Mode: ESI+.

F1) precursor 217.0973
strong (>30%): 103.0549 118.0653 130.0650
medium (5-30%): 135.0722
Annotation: Likely formula C12H12N2O2 ([M+H]+, ion C12H13N2O2+). RT = 2.1 min.
Peaks: 103.0549 = C8H7+; 118.0653 = C8H8N+ (C4H5NO2 lost); 130.0650 = C9H8N+ (C3H5NO2 lost)

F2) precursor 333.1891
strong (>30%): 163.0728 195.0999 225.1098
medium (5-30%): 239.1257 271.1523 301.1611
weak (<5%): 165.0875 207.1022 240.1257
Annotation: Likely formula C12H24N6O5 ([M+H]+, ion C12H25N6O5+). RT = 2.1 min.
Possible structures for C12H24N6O5 [M+H]+ (probability): COCN(COC)c1nc(NCO)nc(N(COC)COC)n1, p=0.47; COCNc1nc(N(CO)COC)nc(N(COC)COC)n1, p=0.30; something else, p=0.23
Peaks: 163.0728 = C6H7N6+; 225.1098 = C10H15N3O3+•; 239.1257 = C9H15N6O2+ (C3H10O3 lost); 301.1611 = C11H21N6O4+ (CH4O lost)

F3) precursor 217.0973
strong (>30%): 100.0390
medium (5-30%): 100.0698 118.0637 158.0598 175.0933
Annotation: Likely formula C12H12N2O2 ([M+H]+, ion C12H13N2O2+). RT = 2.1 min.
Possible structures for C12H12N2O2 [M+H]+ (probability): N-Acetyl-beta-oxotryptamine, CC(=O)NCC(=O)c1c[nH]c2ccccc12, p=0.51; C#Cc1ccccc1NC(=O)CNC(C)=O (in silico), p=0.05; something else, p=0.44
Peaks: 100.0390 = C4H6NO2+; 118.0637 = C8H8N+ (C4H5NO2 lost); 158.0598 = C10H8NO+ (C2H5NO lost)

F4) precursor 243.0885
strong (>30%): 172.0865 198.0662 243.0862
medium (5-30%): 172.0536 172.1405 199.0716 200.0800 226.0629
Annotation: Best structure, with high confidence: lumichrome, Cc1cc2nc3[nH]c(=O)[nH]c(=O)c3nc2cc1C (C12H10N4O2, [M+H]+). Class: Pteridines and derivatives. RT = 2.2 min.
Possible structures for C12H10N4O2 [M+H]+ (probability): lumichrome, Cc1cc2nc3[nH]c(=O)[nH]c(=O)c3nc2cc1C, p=0.91; something else, p=0.09
Peaks: 172.0865 = C10H10N3+ (C2HNO2 lost); 198.0662 = C11H8N3O+ (CH3NO lost); 200.0800 = C11H10N3O+ (HNCO lost); 243.0862 = precursor

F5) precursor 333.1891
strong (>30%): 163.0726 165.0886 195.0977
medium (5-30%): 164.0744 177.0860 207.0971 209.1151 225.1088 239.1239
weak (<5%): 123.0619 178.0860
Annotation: Likely formula C12H24N6O5 ([M+H]+, ion C12H25N6O5+). RT = 2.1 min.
Possible structures for C12H24N6O5 [M+H]+ (probability): COCN(COC)c1nc(NCO)nc(N(COC)COC)n1, p=0.47; COCNc1nc(N(CO)COC)nc(N(COC)COC)n1, p=0.30; something else, p=0.23
Peaks: 163.0726 = C6H7N6+; 165.0886 = C6H9N6+; 177.0860 = C6H13N2O4+; 195.0977 = C6H15N2O5+; 207.0971 = C7H15N2O5+; 209.1151 = C10H15N3O2+•; 239.1239 = C9H15N6O2+ (C3H10O3 lost)

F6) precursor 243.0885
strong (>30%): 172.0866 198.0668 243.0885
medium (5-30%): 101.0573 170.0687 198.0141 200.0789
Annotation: [M+H]+, C12H10N4O2, Cc1cc2nc3nc(O)nc(O)c3nc2cc1C, lumichrome [level 2] Stereochemistry is not determined. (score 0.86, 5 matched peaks). RT = 2.2 min.
Peaks: 172.0866 = C10H10N3+ (C2HNO2 lost); 198.0668 = C11H8N3O+ (CH3NO lost); 243.0885 = precursor

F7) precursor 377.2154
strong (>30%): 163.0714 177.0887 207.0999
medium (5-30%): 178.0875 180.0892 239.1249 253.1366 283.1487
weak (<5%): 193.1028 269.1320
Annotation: Level 2: C14H28N6O6 | [M+H]+ | COCN(CO)c1nc(N(COC)COC)nc(N(COC)COC)n1. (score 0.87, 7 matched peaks). RT = 2.4 min.
Peaks: 177.0887 = C7H9N6+; 239.1249 = C8H19N2O6+

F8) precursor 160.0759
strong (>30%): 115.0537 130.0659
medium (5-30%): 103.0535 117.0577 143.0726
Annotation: Likely formula C10H9NO ([M+H]+, ion C10H10NO+). RT = 0.4 min.
Peaks: 103.0535 = C8H7+ (C2H3NO lost); 115.0537 = C9H7+ (CH3NO lost); 117.0577 = C8H7N+•; 130.0659 = C9H8N+ (CH2O lost); 143.0726 = C10H9N+•

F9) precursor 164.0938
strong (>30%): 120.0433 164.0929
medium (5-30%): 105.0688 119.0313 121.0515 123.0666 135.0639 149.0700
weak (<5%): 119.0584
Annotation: The ion is C7H10N5+. RT = 0.6 min.
Peaks: 120.0433 = C5H4N4+•; 121.0515 = C5H5N4+ (C2H5N lost); 123.0666 = C5H7N4+ (C2H3N lost); 149.0700 = C6H7N5+•; 164.0929 = precursor

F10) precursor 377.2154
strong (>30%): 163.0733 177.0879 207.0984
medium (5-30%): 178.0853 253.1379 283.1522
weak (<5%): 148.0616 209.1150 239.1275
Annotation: [M+H]+ of C14H28N6O6; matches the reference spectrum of COCN(CO)c1nc(N(COC)COC)nc(N(COC)COC)n1. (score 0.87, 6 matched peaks). RT = 2.5 min.
Peaks: 163.0733 = C6H7N6+; 253.1379 = C9H21N2O6+

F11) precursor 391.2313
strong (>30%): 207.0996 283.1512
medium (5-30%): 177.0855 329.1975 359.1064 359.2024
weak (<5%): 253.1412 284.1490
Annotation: Level 2: Hexa(methoxymethyl)melamine | C15H30N6O6 | [M+H]+ | COCN(COC)c1nc(N(COC)COC)nc(N(COC)COC)n1. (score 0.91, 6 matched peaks). RT = 2.7 min.
Peaks: 207.0996 = C8H11N6O+; 283.1512 = C13H21N3O4+•; 359.2024 = C14H27N6O5+ (CH4O lost)

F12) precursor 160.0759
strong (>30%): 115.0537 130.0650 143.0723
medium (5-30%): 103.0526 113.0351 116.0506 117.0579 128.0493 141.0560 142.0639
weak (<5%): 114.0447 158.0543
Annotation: Likely formula C10H9NO ([M+H]+, ion C10H10NO+). RT = 0.4 min.
Peaks: 115.0537 = C9H7+ (CH3NO lost); 117.0579 = C8H7N+•; 128.0493 = C9H6N+ (CH4O lost); 130.0650 = C9H8N+ (CH2O lost); 142.0639 = C10H8N+ (H2O lost); 143.0723 = C10H9N+•

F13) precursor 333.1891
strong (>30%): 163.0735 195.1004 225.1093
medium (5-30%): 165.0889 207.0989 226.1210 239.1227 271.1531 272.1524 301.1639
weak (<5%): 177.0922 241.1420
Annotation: Likely formula C12H24N6O5 ([M+H]+, ion C12H25N6O5+). RT = 2.1 min.
Possible structures for C12H24N6O5 [M+H]+ (probability): COCN(COC)c1nc(NCO)nc(N(COC)COC)n1, p=0.47; COCNc1nc(N(CO)COC)nc(N(COC)COC)n1, p=0.30; something else, p=0.23
Peaks: 165.0889 = C6H9N6+; 225.1093 = C10H15N3O3+•

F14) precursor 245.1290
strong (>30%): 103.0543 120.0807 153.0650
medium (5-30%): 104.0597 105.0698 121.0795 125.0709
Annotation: The ion is C14H17N2O2+. RT = 2.0 min.
Peaks: 103.0543 = C8H7+; 105.0698 = C8H9+; 120.0807 = C8H10N+; 125.0709 = C6H9N2O+; 153.0650 = C7H9N2O2+ (C7H8 lost)

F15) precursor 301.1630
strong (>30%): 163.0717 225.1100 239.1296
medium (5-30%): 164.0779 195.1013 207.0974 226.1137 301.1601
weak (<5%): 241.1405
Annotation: Likely formula C11H20N6O4 ([M+H]+, ion C11H21N6O4+). RT = 2.1 min.
Possible structures (probability): COCNc1nc(N(CO)COC)nc(N(CO)COC)n1 as [M+H-H2O]+, p=0.18; COCNc1nc(NC(C)=O)nc(N(COC)COC)n1 as [M+H]+, p=0.07; COCN(CO)c1nc(NCO)nc(N(COC)COC)n1 as [M+H-H2O]+, p=0.06; COCNc1nc(N(C)COC)nc(N(C=O)COC)n1 as [M+H]+, p=0.04; something else, p=0.65
Peaks: 207.0974 = C8H11N6O+ (C3H10O3 lost); 225.1100 = C8H13N6O2+ (C3H8O2 lost); 241.1405 = C9H17N6O2+ (C2H4O2 lost); 301.1601 = precursor

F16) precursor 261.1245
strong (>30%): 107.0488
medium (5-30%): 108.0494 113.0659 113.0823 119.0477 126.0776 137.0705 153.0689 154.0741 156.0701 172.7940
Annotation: cyclo(tyrosyl-prolyl), O=C1NC(Cc2ccc(O)cc2)C(=O)N2CCCC12 or a close isomer (C14H16N2O3, [M+H]+). RT = 1.5 min.
Possible structures for C14H16N2O3 [M+H]+ (probability): cyclo(tyrosyl-prolyl), O=C1NC(Cc2ccc(O)cc2)C(=O)N2CCCC12, p=0.90; something else, p=0.10
Peaks: 107.0488 = C7H7O+; 119.0477 = C8H7O+; 137.0705 = C7H9N2O+; 153.0689 = C12H9+; 154.0741 = C7H10N2O2+•

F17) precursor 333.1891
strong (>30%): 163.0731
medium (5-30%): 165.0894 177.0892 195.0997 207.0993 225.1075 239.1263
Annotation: Likely formula C12H24N6O5 ([M+H]+, ion C12H25N6O5+). RT = 2.1 min.
Possible structures for C12H24N6O5 [M+H]+ (probability): COCN(COC)c1nc(NCO)nc(N(COC)COC)n1, p=0.47; COCNc1nc(N(CO)COC)nc(N(COC)COC)n1, p=0.30; something else, p=0.23
Peaks: 163.0731 = C6H7N6+; 165.0894 = C8H11N3O+•

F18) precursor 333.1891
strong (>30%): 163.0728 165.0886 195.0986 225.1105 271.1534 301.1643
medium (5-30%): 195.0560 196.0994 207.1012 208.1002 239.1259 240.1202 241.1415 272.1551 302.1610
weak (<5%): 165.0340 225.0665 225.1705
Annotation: Likely formula C12H24N6O5 ([M+H]+, ion C12H25N6O5+). RT = 2.1 min.
Possible structures for C12H24N6O5 [M+H]+ (probability): COCN(COC)c1nc(NCO)nc(N(COC)COC)n1, p=0.47; COCNc1nc(N(CO)COC)nc(N(COC)COC)n1, p=0.30; something else, p=0.23
Peaks: 163.0728 = C6H7N6+; 165.0886 = C6H9N6+; 195.0986 = C6H15N2O5+; 225.1105 = C10H15N3O3+•; 225.1705 = C11H21N4O+

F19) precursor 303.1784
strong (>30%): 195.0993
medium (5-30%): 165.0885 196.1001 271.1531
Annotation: The ion is C11H23N6O4+. RT = 2.0 min.
Peaks: 165.0885 = C6H9N6+; 195.0993 = C9H13N3O2+•

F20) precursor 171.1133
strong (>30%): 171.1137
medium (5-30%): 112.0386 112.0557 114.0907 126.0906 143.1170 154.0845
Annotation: The ion is C8H15N2O2+. RT = 1.3 min.
Peaks: 112.0386 = C5H6NO2+ (C3H9N lost); 114.0907 = C6H12NO+ (C2H3NO lost); 126.0906 = C7H12NO+ (CH3NO lost); 143.1170 = C7H15N2O+ (CO lost); 171.1137 = precursor

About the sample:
Organism or sample type: Salinispora fenicalii
Instrument: 6520 Quadrupole Time-of-Flight LC/MS
This injection: extract: ethyl acetate; strain: CNR_942; time: day 7; setting: isolation site: Palau; medium: A1 medium
Study: Salinispora chemotyping project
